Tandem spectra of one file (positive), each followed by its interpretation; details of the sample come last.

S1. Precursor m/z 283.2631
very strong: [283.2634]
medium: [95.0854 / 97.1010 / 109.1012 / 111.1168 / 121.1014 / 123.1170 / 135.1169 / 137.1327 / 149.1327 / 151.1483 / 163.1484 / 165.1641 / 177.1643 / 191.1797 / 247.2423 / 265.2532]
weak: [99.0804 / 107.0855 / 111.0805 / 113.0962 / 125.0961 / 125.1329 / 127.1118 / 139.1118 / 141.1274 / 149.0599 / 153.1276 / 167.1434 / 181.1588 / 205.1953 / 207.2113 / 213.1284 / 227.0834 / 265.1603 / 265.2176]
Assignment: C18H34O2, [M+H]+: FA 18:1 or an isomer (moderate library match). RT 1001 s.
Assigned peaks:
  m/z 95.0854 C7H11+ (loss of C11H24O2)
  m/z 97.1010 C7H13+ (loss of C11H22O2)
  m/z 107.0855 C8H11+ (loss of C10H24O2)
  m/z 109.1012 C8H13+ (loss of C10H22O2)
  m/z 111.0805 C7H11O+ (loss of C11H24O)
  m/z 111.1168 C8H15+ (loss of C10H20O2)
  m/z 121.1014 C9H13+ (loss of C9H22O2)
  m/z 123.1170 C9H15+ (loss of C9H20O2)
  m/z 125.0961 C8H13O+ (loss of C10H22O)
  m/z 125.1329 C9H17+ (loss of C9H18O2)
  m/z 135.1169 C10H15+ (loss of C8H20O2)
  m/z 137.1327 C10H17+ (loss of C8H18O2)
  m/z 139.1118 C9H15O+ (loss of C9H20O)
  m/z 149.1327 C11H17+ (loss of C7H18O2)
  m/z 151.1483 C11H19+ (loss of C7H16O2)
  m/z 153.1276 C10H17O+ (loss of C8H18O)
  m/z 165.1641 C12H21+ (loss of C6H14O2)
  m/z 167.1434 C11H19O+ (loss of C7H16O)
  m/z 181.1588 C12H21O+ (loss of C6H14O)
  m/z 205.1953 C15H25+ (loss of C3H10O2)
  m/z 247.2423 C18H31+ (loss of 2 H2O)
  m/z 265.2532 C18H33O+ (loss of H2O)
  m/z 283.2634 C18H35O2+ (precursor)

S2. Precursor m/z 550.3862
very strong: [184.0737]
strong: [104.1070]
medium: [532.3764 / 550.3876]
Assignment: Fragments are those of a lysophosphatidylcholine. Mass fits LPC 20:1, C28H56NO7P, as [M+H]+. RT 1465 s.
Assigned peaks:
  m/z 104.1070 C5H14NO+
  m/z 184.0737 C5H15NO4P+
  m/z 532.3764 C28H55NO6P+ (loss of H2O)
  m/z 550.3876 C28H57NO7P+ (precursor)

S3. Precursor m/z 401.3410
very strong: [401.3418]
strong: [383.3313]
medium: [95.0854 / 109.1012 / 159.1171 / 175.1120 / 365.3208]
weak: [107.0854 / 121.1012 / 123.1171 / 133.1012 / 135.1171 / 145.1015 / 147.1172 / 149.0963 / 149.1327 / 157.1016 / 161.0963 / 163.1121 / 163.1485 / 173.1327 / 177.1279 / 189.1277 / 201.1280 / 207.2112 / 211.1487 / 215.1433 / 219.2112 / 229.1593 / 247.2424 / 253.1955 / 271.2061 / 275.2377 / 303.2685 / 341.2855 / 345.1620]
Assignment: Tentative: 7-Oxocholesterol (C27H44O2, [M+H]+), C1(O)CCC2(C)C(=CC(=O)C3C2CCC2(C)C(C(C)CCCC(C)C)CCC32)C1, or a close isomer. RT 1897 s.
Assigned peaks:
  m/z 95.0854 C7H11+
  m/z 107.0854 C8H11+
  m/z 109.1012 C8H13+
  m/z 121.1012 C9H13+
  m/z 123.1171 C9H15+
  m/z 133.1012 C10H13+
  m/z 135.1171 C10H15+
  m/z 145.1015 C11H13+
  m/z 147.1172 C11H15+
  m/z 149.0963 C10H13O+
  m/z 149.1327 C11H17+
  m/z 157.1016 C12H13+
  m/z 159.1171 C12H15+
  m/z 161.0963 C11H13O+
  m/z 163.1121 C11H15O+
  m/z 173.1327 C13H17+
  m/z 175.1120 C12H15O+
  m/z 177.1279 C12H17O+
  m/z 189.1277 C13H17O+
  m/z 201.1280 C14H17O+
  m/z 211.1487 C16H19+ (loss of C11H26O2)
  m/z 215.1433 C15H19O+ (loss of C12H26O)
  m/z 229.1593 C16H21O+ (loss of C11H24O)
  m/z 247.2424 C18H31+ (loss of C9H14O2)
  m/z 271.2061 C19H27O+ (loss of C8H18O)
  m/z 275.2377 C19H31O+ (loss of C8H14O)
  m/z 341.2855 C24H37O+ (loss of C3H8O)
  m/z 365.3208 C27H41+ (loss of 2 H2O)
  m/z 383.3313 C27H43O+ (loss of H2O)
  m/z 401.3418 C27H45O2+ (precursor)

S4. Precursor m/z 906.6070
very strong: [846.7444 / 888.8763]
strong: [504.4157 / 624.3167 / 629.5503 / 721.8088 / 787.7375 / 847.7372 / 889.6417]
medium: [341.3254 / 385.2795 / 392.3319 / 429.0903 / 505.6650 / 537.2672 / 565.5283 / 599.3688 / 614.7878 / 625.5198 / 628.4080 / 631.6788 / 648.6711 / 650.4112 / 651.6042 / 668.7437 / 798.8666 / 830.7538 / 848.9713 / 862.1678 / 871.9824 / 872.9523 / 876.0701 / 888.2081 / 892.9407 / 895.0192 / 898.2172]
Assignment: Level 4: C47H89NO13P+. RT 3238 s.
Assigned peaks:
  m/z 392.3319 C28H42N+
  m/z 504.4157 C28H59NO4P+
  m/z 537.2672 C21H46O13P+
  m/z 599.3688 C32H56O8P+
  m/z 624.3167 C28H51NO12P+
  m/z 628.4080 C33H58NO10+
  m/z 629.5503 C41H73O4+
  m/z 631.6788 C44H87O+
  m/z 651.6042 C45H79O2+

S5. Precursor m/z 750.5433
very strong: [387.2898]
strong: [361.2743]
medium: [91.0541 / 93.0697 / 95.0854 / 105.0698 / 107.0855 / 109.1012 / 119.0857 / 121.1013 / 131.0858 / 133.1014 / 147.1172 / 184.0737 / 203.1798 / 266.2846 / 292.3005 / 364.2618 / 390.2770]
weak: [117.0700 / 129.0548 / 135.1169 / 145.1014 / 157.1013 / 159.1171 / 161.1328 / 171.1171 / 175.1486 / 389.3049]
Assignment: [M+H]+ of PE O-38:6, C43H76NO7P; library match, given at the level the spectrum supports. Only the total of carbons and double bonds is known. RT 3334 s.
Assigned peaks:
  m/z 91.0541 C7H7+
  m/z 93.0697 C7H9+
  m/z 95.0854 C7H11+
  m/z 105.0698 C8H9+
  m/z 107.0855 C8H11+
  m/z 109.1012 C8H13+
  m/z 117.0700 C9H9+
  m/z 119.0857 C9H11+
  m/z 121.1013 C9H13+
  m/z 131.0858 C10H11+
  m/z 133.1014 C10H13+
  m/z 135.1169 C10H15+
  m/z 145.1014 C11H13+
  m/z 147.1172 C11H15+
  m/z 157.1013 C12H13+
  m/z 159.1171 C12H15+
  m/z 161.1328 C12H17+
  m/z 171.1171 C13H15+
  m/z 175.1486 C13H19+
  m/z 184.0737 C5H15NO4P+
  m/z 203.1798 C15H23+
  m/z 266.2846 C18H36N+
  m/z 361.2743 C23H37O3+
  m/z 387.2898 C25H39O3+
  m/z 390.2770 C20H41NO4P+

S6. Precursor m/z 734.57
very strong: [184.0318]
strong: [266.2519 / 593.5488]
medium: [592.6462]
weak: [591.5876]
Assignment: Level 3: PE 35:0 | C40H80NO8P | [M+H]+. RT 3464 s.
Assigned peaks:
  m/z 593.5488 C38H73O4+ (loss of C2H8NO4P)

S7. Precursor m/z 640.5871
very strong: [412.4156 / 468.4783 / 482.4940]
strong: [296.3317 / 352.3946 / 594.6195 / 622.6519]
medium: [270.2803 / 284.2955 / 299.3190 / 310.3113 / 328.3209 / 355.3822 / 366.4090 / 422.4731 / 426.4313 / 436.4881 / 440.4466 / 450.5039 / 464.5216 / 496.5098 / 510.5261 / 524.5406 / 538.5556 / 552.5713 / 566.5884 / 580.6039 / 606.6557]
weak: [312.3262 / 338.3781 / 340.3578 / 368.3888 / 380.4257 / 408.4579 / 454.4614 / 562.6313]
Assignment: The ion is best explained as C39H78NO5+. RT 3859 s.
Assigned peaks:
  m/z 270.2803 C17H36NO+
  m/z 284.2955 C18H38NO+
  m/z 296.3317 C20H42N+
  m/z 310.3113 C20H40NO+
  m/z 312.3262 C20H42NO+
  m/z 328.3209 C20H42NO2+
  m/z 340.3578 C22H46NO+
  m/z 352.3946 C24H50N+
  m/z 366.4090 C25H52N+
  m/z 368.3888 C24H50NO+
  m/z 380.4257 C26H54N+
  m/z 408.4579 C28H58N+
  m/z 412.4156 C26H54NO2+
  m/z 422.4731 C29H60N+
  m/z 426.4313 C27H56NO2+
  m/z 436.4881 C30H62N+
  m/z 440.4466 C28H58NO2+
  m/z 450.5039 C31H64N+ (loss of C8H14O5)
  m/z 454.4614 C29H60NO2+ (loss of C10H18O3)
  m/z 464.5216 C32H66N+ (loss of C7H12O5)
  m/z 468.4783 C30H62NO2+ (loss of C9H16O3)
  m/z 482.4940 C31H64NO2+ (loss of C8H14O3)
  m/z 496.5098 C32H66NO2+ (loss of C7H12O3)
  m/z 510.5261 C33H68NO2+ (loss of C6H10O3)
  m/z 524.5406 C34H70NO2+ (loss of C5H8O3)
  m/z 538.5556 C35H72NO2+ (loss of C4H6O3)
  m/z 552.5713 C36H74NO2+ (loss of C3H4O3)
  m/z 566.5884 C37H76NO2+ (loss of C2H2O3)

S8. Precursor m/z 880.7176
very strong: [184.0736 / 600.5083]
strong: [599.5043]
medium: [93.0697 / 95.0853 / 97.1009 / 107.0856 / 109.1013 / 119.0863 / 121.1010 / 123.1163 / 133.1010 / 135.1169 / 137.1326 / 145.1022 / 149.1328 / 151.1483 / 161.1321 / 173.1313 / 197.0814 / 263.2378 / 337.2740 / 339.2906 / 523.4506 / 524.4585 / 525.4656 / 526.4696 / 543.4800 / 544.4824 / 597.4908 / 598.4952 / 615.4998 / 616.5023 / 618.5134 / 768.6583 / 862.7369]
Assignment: Lipid: PC O-44:4 (C52H98NO7P, [M+H]+). RT 4205 s.
Assigned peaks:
  m/z 93.0697 C7H9+
  m/z 95.0853 C7H11+
  m/z 97.1009 C7H13+
  m/z 107.0856 C8H11+
  m/z 109.1013 C8H13+
  m/z 119.0863 C9H11+
  m/z 121.1010 C9H13+
  m/z 123.1163 C9H15+
  m/z 133.1010 C10H13+
  m/z 135.1169 C10H15+
  m/z 137.1326 C10H17+
  m/z 145.1022 C11H13+
  m/z 149.1328 C11H17+
  m/z 151.1483 C11H19+
  m/z 161.1321 C12H17+
  m/z 184.0736 C5H15NO4P+
  m/z 197.0814 C10H13O4+
  m/z 263.2378 C18H31O+
  m/z 337.2740 C21H37O3+
  m/z 339.2906 C21H39O3+
  m/z 523.4506 C29H64O5P+
  m/z 525.4656 C36H61O2+
  m/z 543.4800 C36H63O3+
  m/z 544.4824 C36H64O3+•
  m/z 598.4952 C35H69NO4P+
  m/z 599.5043 C39H67O4+
  m/z 600.5083 C39H68O4+•

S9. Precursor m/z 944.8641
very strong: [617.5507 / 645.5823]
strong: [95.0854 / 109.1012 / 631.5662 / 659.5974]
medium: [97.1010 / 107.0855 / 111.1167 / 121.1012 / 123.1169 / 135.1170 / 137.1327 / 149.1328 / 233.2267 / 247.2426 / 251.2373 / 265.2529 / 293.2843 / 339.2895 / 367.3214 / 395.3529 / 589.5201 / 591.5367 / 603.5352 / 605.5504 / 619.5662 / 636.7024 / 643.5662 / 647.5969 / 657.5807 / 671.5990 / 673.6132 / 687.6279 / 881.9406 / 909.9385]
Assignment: [M+NH4]+ of TG 57:3, C60H110O6 (rule-based lipid annotation). RT 4389 s.
Assigned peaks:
  m/z 95.0854 C7H11+
  m/z 97.1010 C7H13+
  m/z 107.0855 C8H11+
  m/z 109.1012 C8H13+
  m/z 111.1167 C8H15+
  m/z 121.1012 C9H13+
  m/z 123.1169 C9H15+
  m/z 135.1170 C10H15+
  m/z 137.1327 C10H17+
  m/z 149.1328 C11H17+
  m/z 233.2267 C17H29+
  m/z 247.2426 C18H31+
  m/z 251.2373 C17H31O+
  m/z 265.2529 C18H33O+
  m/z 293.2843 C20H37O+
  m/z 339.2895 C21H39O3+
  m/z 367.3214 C23H43O3+
  m/z 395.3529 C25H47O3+
  m/z 589.5201 C38H69O4+
  m/z 591.5367 C38H71O4+
  m/z 603.5352 C39H71O4+
  m/z 605.5504 C39H73O4+
  m/z 617.5507 C40H73O4+
  m/z 619.5662 C40H75O4+
  m/z 631.5662 C41H75O4+
  m/z 636.7024 C43H90NO+
  m/z 643.5662 C42H75O4+
  m/z 645.5823 C42H77O4+
  m/z 647.5969 C42H79O4+
  m/z 657.5807 C43H77O4+
  m/z 659.5974 C43H79O4+
  m/z 671.5990 C44H79O4+
  m/z 673.6132 C44H81O4+
  m/z 687.6279 C45H83O4+

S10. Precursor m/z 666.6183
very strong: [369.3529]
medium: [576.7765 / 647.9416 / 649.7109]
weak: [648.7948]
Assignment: Fragments are those of a cholesteryl ester. Mass fits CE 18:2, C45H76O2, as [M+NH4]+. RT 4392 s.
Assigned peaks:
  m/z 369.3529 C27H45+

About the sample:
Source: Homo sapiens
Mass spectrometer: LTQ Orbitrap Velos
Material: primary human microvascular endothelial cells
Time: 36 h
Extract: MPLEx chloroform phase (lipids)
Treatment: mock infection
Method: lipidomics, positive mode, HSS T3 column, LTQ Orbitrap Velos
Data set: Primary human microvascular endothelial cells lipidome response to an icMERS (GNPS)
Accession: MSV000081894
